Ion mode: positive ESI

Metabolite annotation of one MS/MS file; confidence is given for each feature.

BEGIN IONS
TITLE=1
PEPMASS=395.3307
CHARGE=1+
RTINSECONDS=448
57.0701 12 C4H9+
69.0700 65 C5H9+
81.0699 5 C6H9+
83.0856 22 C6H11+
125.1326 20 C9H17+
199.1483 5 C15H19+
211.1483 6 C16H19+
213.1638 4 C16H21+
251.1796 12 C19H23+
253.1952 7 C19H25+
269.1907 9 C19H25O+
271.2057 5 C19H27O+
293.2262 8 C22H29+
307.2418 4 C23H31+ (loss of C5H12O)
311.2368 16 C22H31O+ (loss of C6H12)
377.3204 21 C28H41+ (loss of H2O)
395.3307 100 precursor
END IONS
Composition C28H43O+; not identified further. Likely class: Steroids and steroid derivatives. Confidence 1.00.

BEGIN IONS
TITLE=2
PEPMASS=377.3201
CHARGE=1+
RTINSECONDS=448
69.0700 8 C5H9+
83.0855 2 C6H11+
107.0856 2 C8H11+
149.1326 2 C11H17+
157.1013 16 C12H13+
159.1169 11 C12H15+
171.1169 3 C13H15+
377.3203 100 precursor
END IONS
Ion formula probably C28H41+. Confidence 0.79.

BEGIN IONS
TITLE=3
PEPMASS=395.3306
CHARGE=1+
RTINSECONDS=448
57.0701 11 C4H9+
69.0699 63 C5H9+
81.0699 5 C6H9+
83.0855 20 C6H11+
125.1325 19 C9H17+
199.1483 5 C15H19+
211.1480 6 C16H19+
213.1637 5 C16H21+
251.1793 12 C19H23+
253.1949 7 C19H25+
269.1904 9 C19H25O+
271.2056 5 C19H27O+
293.2262 7 C22H29+
311.2366 15 C22H31O+ (loss of C6H12)
377.3201 21 C28H41+ (loss of H2O)
395.3304 100 precursor
END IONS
Composition C28H43O+; not identified further. Likely class: Steroids and steroid derivatives. Confidence 1.00.

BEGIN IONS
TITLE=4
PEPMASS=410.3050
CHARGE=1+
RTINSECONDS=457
81.0699 7 C6H9+
95.0855 5 C7H11+
150.0551 98 C8H8NO2+
190.0863 9 C11H12NO2+
410.3056 100 precursor
END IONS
Ion C27H40NO2+, likely [M+H]+ of C27H39NO2; structure open. Likely class: Prenol lipids. Confidence 0.98.
Possible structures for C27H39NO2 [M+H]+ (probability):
- CC(C)=CCCC(C)=CCCC(C)=CCCC1(C)CCc2cc(N=O)cc(C)c2O1: 0.21
- CC(C)=CCCC(C)=CCCC(C)=CCCC(C)=CCc1cc(C(=O)O)ccc1N (in silico): 0.10
- 4-[bis[(2E)-3,7-dimethylocta-2,6-dienyl]amino]benzoic acid, CC(C)=CCCC(C)=CCN(CC=C(C)CCC=C(C)C)c1ccc(C(=O)O)cc1: 0.07
- 3-[bis[(2E)-3,7-dimethylocta-2,6-dienyl]amino]benzoic acid, CC(C)=CCCC(C)=CCN(CC=C(C)CCC=C(C)C)c1cccc(C(=O)O)c1: 0.05
- not listed: 0.57

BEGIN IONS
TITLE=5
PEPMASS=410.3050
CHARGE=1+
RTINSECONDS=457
81.0699 7 C6H9+
95.0856 5 C7H11+
109.1012 4
150.0551 93 C8H8NO2+
190.0863 8 C11H12NO2+
410.3055 100 precursor
END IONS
Composition C27H40NO2+; not identified further. Likely class: Prenol lipids. Confidence 1.00.

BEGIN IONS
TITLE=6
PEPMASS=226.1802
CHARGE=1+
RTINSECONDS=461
67.0543 33 C5H7+
79.0542 16 C6H7+
81.0699 83 C6H9+
83.0855 19 C6H11+
93.0699 30 C7H9+
95.0855 71 C7H11+
97.0648 12 C6H9O+
107.0855 50 C8H11+
121.1012 21 C9H13+
131.0856 31 C10H11+ (loss of C3H13NO2)
147.1168 15 C11H15+ (loss of C2H9NO2)
149.1325 19 C11H17+ (loss of C2H7NO2)
163.1481 40 C12H19+ (loss of CH5NO2)
173.1326 100 C13H17+ (loss of 2 H2O + NH3)
180.1747 15 C12H22N+ (loss of CH2O2)
191.1431 34 C13H19O+ (loss of H2O + NH3)
209.1537 43 C13H21O2+ (loss of NH3)
226.1802 83 precursor
END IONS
Composition C13H24NO2+; not identified further. Confidence 1.00.

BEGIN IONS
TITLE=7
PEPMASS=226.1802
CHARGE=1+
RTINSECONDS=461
67.0543 28 C5H7+
81.0699 79 C6H9+
83.0856 18 C6H11+
93.0699 29 C7H9+
95.0856 69 C7H11+
97.0649 12 C6H9O+
107.0855 48 C8H11+
109.1012 12 C8H13+
121.1012 21 C9H13+
131.0856 33 C10H11+ (loss of C3H13NO2)
147.1169 14 C11H15+ (loss of C2H9NO2)
149.1326 21 C11H17+ (loss of C2H7NO2)
163.1482 42 C12H19+ (loss of CH5NO2)
173.1326 100 C13H17+ (loss of 2 H2O + NH3)
180.1747 16 C12H22N+ (loss of CH2O2)
191.1431 31 C13H19O+ (loss of H2O + NH3)
209.1537 43 C13H21O2+ (loss of NH3)
226.1803 70 precursor
END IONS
Composition C13H24NO2+; not identified further. Confidence 1.00.

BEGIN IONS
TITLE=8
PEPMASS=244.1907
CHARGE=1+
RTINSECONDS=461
221.1751 8
226.1802 100 C13H24NO2+ (loss of H2O)
227.1833 15
228.1958 49
229.1991 7
236.1621 8
244.1907 17 precursor
END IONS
Composition C13H26NO3+; not identified further. Confidence 0.95.

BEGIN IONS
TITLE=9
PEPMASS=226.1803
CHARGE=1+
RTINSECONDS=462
67.0543 34 C5H7+
79.0542 17 C6H7+
81.0699 83 C6H9+
83.0855 20 C6H11+
93.0699 30 C7H9+
95.0855 73 C7H11+
107.0855 53 C8H11+
121.1012 20 C9H13+
131.0856 33 C10H11+ (loss of C3H13NO2)
149.1324 22 C11H17+ (loss of C2H7NO2)
163.1482 40 C12H19+ (loss of CH5NO2)
173.1326 100 C13H17+ (loss of 2 H2O + NH3)
191.1430 35 C13H19O+ (loss of H2O + NH3)
209.1536 44 C13H21O2+ (loss of NH3)
226.1802 76 precursor
END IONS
Composition C13H24NO2+; not identified further. Confidence 0.98.

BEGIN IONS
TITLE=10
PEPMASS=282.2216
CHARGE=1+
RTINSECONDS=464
134.0965 3 C9H12N+
210.1275 1 C15H16N+ (loss of C5H12)
211.1343 2
282.2216 100 precursor
END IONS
Composition C20H28N+; not identified further. Confidence 0.99.

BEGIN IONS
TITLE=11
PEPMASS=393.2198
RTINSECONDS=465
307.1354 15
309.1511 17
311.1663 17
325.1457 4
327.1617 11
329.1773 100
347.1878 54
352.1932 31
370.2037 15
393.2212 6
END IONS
No confident match or formula.

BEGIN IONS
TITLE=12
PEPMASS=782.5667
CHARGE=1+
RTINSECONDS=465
57.0702 3 C4H9+
67.0544 2 C5H7+
69.0700 3 C5H9+
71.0731 2
71.0856 2 C5H11+
81.0700 3 C6H9+
83.0856 2 C6H11+
85.1012 2 C6H13+
86.0965 17 C5H12N+
95.0856 4 C7H11+
97.1012 2 C7H13+
109.1013 2 C8H13+
146.9820 31 C2H5NaO4P+
577.5186 5 C37H69O4+
599.5006 22 C37H68NaO4+
723.4935 26 C39H73NaO8P+ (loss of C3H9N)
782.5676 100 precursor
END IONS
Ion formula probably C42H82NNaO8P+. Likely class: Glycerophospholipids. Confidence 0.64.

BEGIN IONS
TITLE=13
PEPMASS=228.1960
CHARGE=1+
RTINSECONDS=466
67.0544 30 C5H7+
81.0699 46 C6H9+
83.0856 44 C6H11+
95.0856 100 C7H11+
97.1012 36 C7H13+
109.1012 68 C8H13+
175.1483 96 C13H19+ (loss of 2 H2O + NH3)
193.1589 53 C13H21O+ (loss of H2O + NH3)
END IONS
Composition C13H26NO2+; not identified further. Confidence 1.00.

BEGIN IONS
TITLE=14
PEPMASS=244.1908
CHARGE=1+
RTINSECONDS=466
69.0699 18 C5H9+
81.0699 40 C6H9+
83.0856 49 C6H11+
95.0856 21 C7H11+
97.1012 44 C7H13+
107.0855 20 C8H11+
107.9669 30
121.1013 24 C9H13+
163.1482 97 C12H19+ (loss of CH7NO3)
181.1588 100 C12H21O+ (loss of CH5NO2)
198.1855 15 C12H24NO+ (loss of CH2O2)
226.1803 17 C13H24NO2+ (loss of H2O)
244.1908 24 precursor
END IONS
Composition C13H26NO3+; not identified further. Confidence 1.00.

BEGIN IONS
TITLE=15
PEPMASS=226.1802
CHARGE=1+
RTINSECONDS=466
67.0543 26 C5H7+
81.0699 74 C6H9+
93.0699 26 C7H9+
95.0855 67 C7H11+
107.0855 46 C8H11+
131.0856 27 C10H11+ (loss of C3H13NO2)
163.1480 41 C12H19+ (loss of CH5NO2)
173.1325 100 C13H17+ (loss of 2 H2O + NH3)
191.1430 33 C13H19O+ (loss of H2O + NH3)
209.1536 38 C13H21O2+ (loss of NH3)
226.1801 77 precursor
END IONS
Composition C13H24NO2+; not identified further. Confidence 0.98.

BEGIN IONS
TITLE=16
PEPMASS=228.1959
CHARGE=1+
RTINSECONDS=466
67.0543 28 C5H7+
69.0699 22 C5H9+
81.0699 42 C6H9+
83.0855 43 C6H11+
95.0855 99 C7H11+
97.1012 33 C7H13+
109.1012 66 C8H13+
119.0855 17 C9H11+
133.1011 20 C10H13+ (loss of C3H13NO2)
175.1482 100 C13H19+ (loss of 2 H2O + NH3)
193.1588 58 C13H21O+ (loss of H2O + NH3)
211.1694 20 C13H23O2+ (loss of NH3)
228.1959 28 precursor
END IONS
Composition C13H26NO2+; not identified further. Confidence 1.00.

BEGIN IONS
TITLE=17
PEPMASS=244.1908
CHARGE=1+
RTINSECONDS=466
81.0699 40 C6H9+
83.0855 44 C6H11+
97.1012 41 C7H13+
107.9668 78
163.1481 100 C12H19+ (loss of CH7NO3)
181.1586 100 C12H21O+ (loss of CH5NO2)
END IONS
Composition C13H26NO3+; not identified further. Confidence 0.99.

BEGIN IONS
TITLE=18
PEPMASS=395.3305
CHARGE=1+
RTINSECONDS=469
57.0701 10 C4H9+
69.0699 58 C5H9+
83.0855 20 C6H11+
125.1325 21 C9H17+
174.9900 9
189.0056 10
251.1792 12 C19H23+
269.1903 10 C19H25O+
293.2262 8 C22H29+
311.2367 17 C22H31O+ (loss of C6H12)
313.1667 12
331.1776 46
349.1884 36
354.1936 21
367.1987 11
372.2042 17
377.3198 22 C28H41+ (loss of H2O)
395.3307 100 precursor
END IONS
Composition C28H43O+; not identified further. Another ion of the same compound would help confirm this. Confidence 0.94.

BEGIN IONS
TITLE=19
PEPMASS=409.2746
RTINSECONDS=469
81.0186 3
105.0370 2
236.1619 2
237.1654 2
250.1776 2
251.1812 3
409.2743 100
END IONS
No annotation.

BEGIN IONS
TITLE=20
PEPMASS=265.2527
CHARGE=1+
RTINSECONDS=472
67.0543 8 C5H7+
69.0700 16 C5H9+
81.0700 13 C6H9+
83.0856 16 C6H11+
95.0856 16 C7H11+
97.1012 14 C7H13+
109.1013 11 C8H13+
111.1169 7 C8H15+
121.1013 11 C9H13+
135.1169 12 C10H15+
149.1328 8 C11H17+
247.2422 31 C18H31+ (loss of H2O)
265.2528 100 precursor
END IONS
Composition C18H33O+; not identified further. Likely class: Fatty Acyls. Confidence 1.00.
